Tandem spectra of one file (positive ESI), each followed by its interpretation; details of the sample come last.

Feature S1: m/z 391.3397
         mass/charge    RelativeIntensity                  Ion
              89.059                 1.00
             133.085                 0.76
             195.121                 0.58           C8H19O5+
              85.100                 0.14             C6H13+
             177.111                 0.13
             107.070                 0.10           C4H11O3+
              71.085                 0.07             C5H11+
             151.096                 0.07           C6H15O4+
              57.070                 0.05              C4H9+
              45.033                 0.05             C2H5O+
             196.125                 0.05
              90.063                 0.04
             391.340                 0.04 C22H47O5+ (precursor)
             117.092                 0.03
Identity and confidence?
Ion formula C22H47O5+; adduct and structure open. Retention time: 676 s.

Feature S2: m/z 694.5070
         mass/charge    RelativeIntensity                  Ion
             307.261                 1.00          C20H35O2+
             694.506                 0.21 C36H72NO11+ (precursor)
             308.264                 0.17
              89.059                 0.10            C4H9O2+
             133.085                 0.06           C6H13O3+
              95.085                 0.06             C7H11+
              81.069                 0.03
             677.481                 0.02
Best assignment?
C36H72NO11+; most likely C36H68O11 as [M+NH4]+. No structure assigned. Class: Fatty Acyls. Retention time: 660 s.
Structure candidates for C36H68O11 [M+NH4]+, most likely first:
- CCCCCC=CCC=CCCCCCCCC(=O)OCCOCCOCCOCCOCCOCCOCCOCCOCCO (in silico): 0.22
- something else: 0.78

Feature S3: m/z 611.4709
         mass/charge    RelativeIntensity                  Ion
              89.059                 1.00            C4H9O2+
             133.085                 0.85           C6H13O3+
             177.111                 0.50           C8H17O4+
             611.470                 0.21 C32H67O10+ (precursor)
             285.277                 0.17          C18H37O2+
             221.137                 0.14          C10H21O5+
             329.302                 0.14          C20H41O3+
             415.250                 0.12         C18H39O10+
              85.101                 0.10             C6H13+
              45.033                 0.09             C2H5O+
             117.092                 0.08
              87.044                 0.08            C4H7O2+
              71.085                 0.07             C5H11+
             197.225                 0.06            C14H29+
Which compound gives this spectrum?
C32H67O10+; most likely C32H66O10 as [M+H]+. No structure assigned. Retention time: 672 s.
Structure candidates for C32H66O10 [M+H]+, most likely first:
- CCCCCCCCCCCCCCOCCOCCOCCOCCOCCOCCOCCOCCOCCO: 0.28
- something else: 0.72

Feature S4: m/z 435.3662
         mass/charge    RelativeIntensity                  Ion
              89.059                 1.00
             133.085                 0.89
             239.147                 0.48          C10H23O6+
             177.112                 0.25
              85.101                 0.12             C6H13+
             435.364                 0.09 C24H51O6+ (precursor)
              45.034                 0.07             C2H5O+
             151.096                 0.07           C6H15O4+
             195.122                 0.07           C8H19O5+
              57.070                 0.06              C4H9+
              71.085                 0.05             C5H11+
             197.226                 0.05            C14H29+
             141.163                 0.04            C10H21+
             117.090                 0.04           C6H13O2+
Annotation?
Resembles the [M+H]+ spectrum of Laureth-5 (CCCCCCCCCCCCOCCOCCOCCOCCOCCO, m/z 407.3367); the precursor differs by +C2H4. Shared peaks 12, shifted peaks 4. Ion C24H51O6+, neutral C24H50O6. Most simply C2H4 more (chain two carbons longer, or two methyls), position undetermined. Retention time: 676 s.

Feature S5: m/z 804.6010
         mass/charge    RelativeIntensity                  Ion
              89.059                 1.00            C4H9O2+
             133.085                 0.71           C6H13O3+
             804.601                 0.34 C40H86NO14+ (precursor)
             177.110                 0.16           C8H17O4+
              87.043                 0.11            C4H7O2+
              85.101                 0.09             C6H13+
             117.091                 0.07           C6H13O2+
              71.085                 0.04
             134.088                 0.03
              99.116                 0.03
             127.147                 0.03
             113.131                 0.03
             197.225                 0.02
             131.069                 0.02
Identity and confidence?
C40H86NO14+; most likely C40H82O14 as [M+NH4]+. No structure assigned. Retention time: 667 s.
Structure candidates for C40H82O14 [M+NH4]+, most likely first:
- CCCCCCCCCCCCCCOCCOCCOCCOCCOCCOCCOCCOCCOCCOCCOCCOCCOCCO: 0.49
- something else: 0.51

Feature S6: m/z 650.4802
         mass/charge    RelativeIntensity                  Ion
             307.261                 1.00          C20H35O2+
             650.481                 0.24 C34H68NO10+ (precursor)
             308.265                 0.17
              89.059                 0.06
             633.456                 0.06 C34H65O10+ (NH3 lost)
              95.085                 0.06             C7H11+
             133.086                 0.04
              81.069                 0.04
Which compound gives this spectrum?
C34H68NO10+; most likely C34H64O10 as [M+NH4]+. No structure assigned. Retention time: 661 s.
Structure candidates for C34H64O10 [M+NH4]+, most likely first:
- CCCCCC=CCC=CCCCCCCCC(=O)OCCOCCOCCOCCOCCOCCOCCOCCO (in silico): 0.19
- something else: 0.81

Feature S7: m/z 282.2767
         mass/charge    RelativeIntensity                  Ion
             282.277                 1.00 C18H36NO+ (precursor)
              97.100                 0.45             C7H13+
             247.241                 0.34 C18H31+ (H2O + NH3 lost)
             114.090                 0.33           C6H12NO+
             135.116                 0.28            C10H15+
              95.085                 0.28             C7H11+
             111.116                 0.25             C8H15+
             100.074                 0.25           C5H10NO+
             149.131                 0.25            C11H17+
             128.106                 0.23           C7H14NO+
             265.251                 0.22 C18H33O+ (NH3 lost)
              97.064                 0.19             C6H9O+
             121.100                 0.19             C9H13+
              83.085                 0.18             C6H11+
Annotation?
Ion formula C18H36NO+; adduct and structure open. Class: Fatty Acyls. Retention time: 654 s.

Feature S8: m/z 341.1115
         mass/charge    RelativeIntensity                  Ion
             259.034                 1.00 C13H11N2S2+ (C6H10 lost)
              93.057                 0.49
             341.112                 0.28 C19H21N2S2+ (precursor)
             132.080                 0.24            C9H10N+
             175.134                 0.15
             260.037                 0.09
             206.098                 0.05          C12H16NS+
             261.030                 0.04
             226.054                 0.03
             124.021                 0.03
Which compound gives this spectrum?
C19H21N2S2+; most likely C19H20N2S2 as [M+H]+. No structure assigned. Class: Benzothiazoles. Retention time: 657 s.
Structure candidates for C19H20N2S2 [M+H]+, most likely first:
- c1ccc2sc(Sc3ccc(NC4CCCCC4)cc3)nc2c1 (in silico): 0.20
- N-(1,3-benzothiazol-2-ylsulfanyl)-N-cyclohexylaniline, c1ccc(N(Sc2nc3ccccc3s2)C2CCCCC2)cc1: 0.05
- something else: 0.75

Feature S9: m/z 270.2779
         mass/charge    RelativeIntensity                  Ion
             270.277                 1.00 C17H36NO+ (precursor)
             130.158                 0.32            C8H20N+
              88.075                 0.03           C4H10NO+
             172.115                 0.03
             102.091                 0.03           C5H12NO+
              83.085                 0.02             C6H11+
             116.052                 0.02
              57.069                 0.02              C4H9+
             116.106                 0.01           C6H14NO+
              55.053                 0.01
Annotation?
C17H36NO+; most likely C17H35NO as [M+H]+. No structure assigned. Class: Fatty Acyls. Retention time: 672 s.
Structure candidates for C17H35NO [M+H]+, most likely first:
- N-octylnonanamide, CCCCCCCCNC(=O)CCCCCCCC: 0.10
- 7-methyl-N-octyloctanamide, CCCCCCCCNC(=O)CCCCCC(C)C: 0.03
- something else: 0.87

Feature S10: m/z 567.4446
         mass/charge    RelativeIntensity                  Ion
              89.059                 1.00            C4H9O2+
             133.085                 0.86           C6H13O3+
             177.110                 0.48           C8H17O4+
              85.100                 0.18             C6H13+
             285.276                 0.17          C18H37O2+
             567.445                 0.16 C30H63O9+ (precursor)
             371.228                 0.16          C16H35O9+
              71.085                 0.11             C5H11+
             107.069                 0.10           C4H11O3+
             117.090                 0.10           C6H13O2+
              46.065                 0.09
             197.225                 0.09            C14H29+
             221.137                 0.09          C10H21O5+
              57.069                 0.07              C4H9+
Annotation?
C30H63O9+; most likely C30H62O9 as [M+H]+. No structure assigned. Class: Organooxygen compounds. Retention time: 674 s.
Structure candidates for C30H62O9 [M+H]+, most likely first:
- CCCCCCCCCCCCCCOCCOCCOCCOCCOCCOCCOCCOCCO: 0.49
- something else: 0.51

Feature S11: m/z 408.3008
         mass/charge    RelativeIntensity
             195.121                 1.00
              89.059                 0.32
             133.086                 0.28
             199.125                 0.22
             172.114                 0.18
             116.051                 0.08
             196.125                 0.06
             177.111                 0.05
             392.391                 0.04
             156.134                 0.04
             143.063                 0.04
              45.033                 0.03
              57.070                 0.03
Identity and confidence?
Unknown. Retention time: 669 s.

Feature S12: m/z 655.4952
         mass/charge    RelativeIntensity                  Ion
              89.059                 1.00            C4H9O2+
             133.085                 0.85           C6H13O3+
             177.111                 0.40           C8H17O4+
             285.276                 0.22          C18H37O2+
             329.303                 0.17          C20H41O3+
              85.101                 0.14             C6H13+
             221.137                 0.12          C10H21O5+
             655.499                 0.12 C34H71O11+ (precursor)
              71.085                 0.09             C5H11+
             459.276                 0.07         C20H43O11+
              87.043                 0.06            C4H7O2+
              83.085                 0.06             C6H11+
             117.091                 0.06           C6H13O2+
              90.063                 0.06
What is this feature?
C34H71O11+; most likely C34H70O11 as [M+H]+. No structure assigned. Retention time: 671 s.
Structure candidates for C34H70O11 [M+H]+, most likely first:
- CCCCCCCCCCCCCCOCCOCCOCCOCCOCCOCCOCCOCCOCCOCCO: 0.47
- something else: 0.53

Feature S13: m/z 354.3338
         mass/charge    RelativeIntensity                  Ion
              95.085                 1.00             C7H11+
              97.100                 0.74             C7H13+
             309.312                 0.68 C21H41O+ (CH3NO lost)
              81.069                 0.56              C6H9+
             155.142                 0.52           C10H19O+
             111.116                 0.52             C8H15+
              83.085                 0.47             C6H11+
             319.297                 0.36 C22H39O+ (H2O + NH3 lost)
             337.307                 0.34 C22H41O2+ (NH3 lost)
             109.100                 0.30             C8H13+
             354.333                 0.30 C22H44NO2+ (precursor)
             125.131                 0.25             C9H17+
             301.286                 0.22 C22H37+ (2 H2O + NH3 lost)
             123.117                 0.20             C9H15+
What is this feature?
Ion formula C22H44NO2+; adduct and structure open. Retention time: 654 s.

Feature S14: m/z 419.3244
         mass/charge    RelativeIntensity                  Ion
             120.043                 1.00
             171.137                 0.20          C10H19O2+
             282.276                 0.10          C18H36NO+
             121.047                 0.07
             283.283                 0.02
              92.048                 0.02
Which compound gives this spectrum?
C25H43N2O3+; most likely C25H42N2O3 as [M+H]+. No structure assigned. Class: Benzene and substituted derivatives. Retention time: 656 s.

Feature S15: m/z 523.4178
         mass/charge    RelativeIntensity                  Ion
             133.085                 1.00
              89.059                 0.89
             177.111                 0.45
             327.200                 0.28          C14H31O8+
             285.278                 0.17          C18H37O2+
             523.418                 0.13 C28H59O8+ (precursor)
              85.101                 0.13             C6H13+
              71.085                 0.08             C5H11+
              45.033                 0.07             C2H5O+
             197.226                 0.06            C14H29+
             117.092                 0.05           C6H13O2+
             241.252                 0.05           C16H33O+
              57.070                 0.05              C4H9+
             134.088                 0.04
Which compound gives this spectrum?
C28H59O8+; most likely C28H58O8 as [M+H]+. No structure assigned. Retention time: 674 s.
Structure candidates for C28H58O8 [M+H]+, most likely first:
- CCCCCCCCCCCCCCOCCOCCOCCOCCOCCOCCOCCO: 0.45
- something else: 0.55

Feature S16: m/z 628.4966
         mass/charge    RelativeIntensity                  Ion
             628.496                 1.00 C32H70NO10+ (precursor)
              89.059                 0.53            C4H9O2+
             611.470                 0.35 C32H67O10+ (NH3 lost)
             133.085                 0.30           C6H13O3+
             612.473                 0.11
             177.111                 0.10           C8H17O4+
             285.278                 0.06          C18H37O2+
              85.101                 0.06             C6H13+
             415.252                 0.06         C18H39O10+
             329.303                 0.05          C20H41O3+
             221.136                 0.03          C10H21O5+
              87.043                 0.03            C4H7O2+
             117.090                 0.02           C6H13O2+
              45.033                 0.02             C2H5O+
What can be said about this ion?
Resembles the [M+NH4]+ spectrum of Polidocanol (CCCCCCCCCCCCOCCOCCOCCOCCOCCOCCOCCOCCOCCO, m/z 600.4681); the precursor differs by +C2H4. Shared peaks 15, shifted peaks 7. So [M+NH4]+ of C32H66O10. Reads as C2H4 more (chain two carbons longer, or two methyls). The formula is firmer than the structure. Retention time: 672 s.

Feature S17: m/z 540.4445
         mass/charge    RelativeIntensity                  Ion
             523.418                 1.00 C28H59O8+ (NH3 lost)
             540.445                 0.57 C28H62NO8+ (precursor)
              89.059                 0.31
             524.422                 0.30
             133.085                 0.28
             327.200                 0.24          C14H31O8+
             177.111                 0.17
             285.277                 0.12          C18H37O2+
             329.303                 0.08
             221.136                 0.05
             525.424                 0.04
              85.101                 0.04
             328.204                 0.02
             283.174                 0.02
Best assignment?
C28H62NO8+; most likely C28H58O8 as [M+NH4]+. No structure assigned. Retention time: 673 s.
Structure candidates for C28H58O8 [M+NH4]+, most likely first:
- CCCCCCCCCCCCCCOCCOCCOCCOCCOCCOCCOCCO: 0.52
- something else: 0.48

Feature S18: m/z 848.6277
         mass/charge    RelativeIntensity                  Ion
              89.059                 1.00            C4H9O2+
             133.085                 0.85           C6H13O3+
             177.111                 0.19           C8H17O4+
              85.101                 0.12             C6H13+
              87.043                 0.10            C4H7O2+
             117.090                 0.10           C6H13O2+
             848.628                 0.10 C42H90NO15+ (precursor)
              71.085                 0.05             C5H11+
             127.147                 0.04             C9H19+
              99.116                 0.04
              45.033                 0.04
             197.225                 0.04
              97.101                 0.03
             113.132                 0.03
Best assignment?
C42H90NO15+; most likely C42H86O15 as [M+NH4]+. No structure assigned. Class: Organooxygen compounds. Retention time: 666 s.
Structure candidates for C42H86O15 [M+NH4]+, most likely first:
- CCCCCCCCCCCCCCOCCOCCOCCOCCOCCOCCOCCOCCOCCOCCOCCOCCOCCOCCO: 0.30
- something else: 0.70

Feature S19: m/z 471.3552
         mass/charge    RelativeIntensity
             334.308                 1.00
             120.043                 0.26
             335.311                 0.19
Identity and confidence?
No annotation. Retention time: 667 s.

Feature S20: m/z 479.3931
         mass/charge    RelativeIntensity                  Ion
              89.059                 1.00
             133.085                 0.93
             177.111                 0.37
             283.174                 0.33          C12H27O7+
              85.100                 0.16             C6H13+
             479.393                 0.10 C26H55O7+ (precursor)
              71.085                 0.09             C5H11+
              45.033                 0.09             C2H5O+
             285.277                 0.07          C18H37O2+
              57.069                 0.06              C4H9+
             197.225                 0.05            C14H29+
             195.121                 0.05           C8H19O5+
              97.101                 0.05             C7H13+
             134.088                 0.05
What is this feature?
C26H55O7+; most likely C26H54O7 as [M+H]+. No structure assigned. Retention time: 675 s.
Structure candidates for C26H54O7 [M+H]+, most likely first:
- 3,6,9,12,15,18-Hexaoxadotriacontan-1-ol, CCCCCCCCCCCCCCOCCOCCOCCOCCOCCOCCO: 0.47
- something else: 0.53

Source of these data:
Mass spectrometer: ESI-qQTOF Impact II
Run type: medium control
Medium: A1 medium
Study: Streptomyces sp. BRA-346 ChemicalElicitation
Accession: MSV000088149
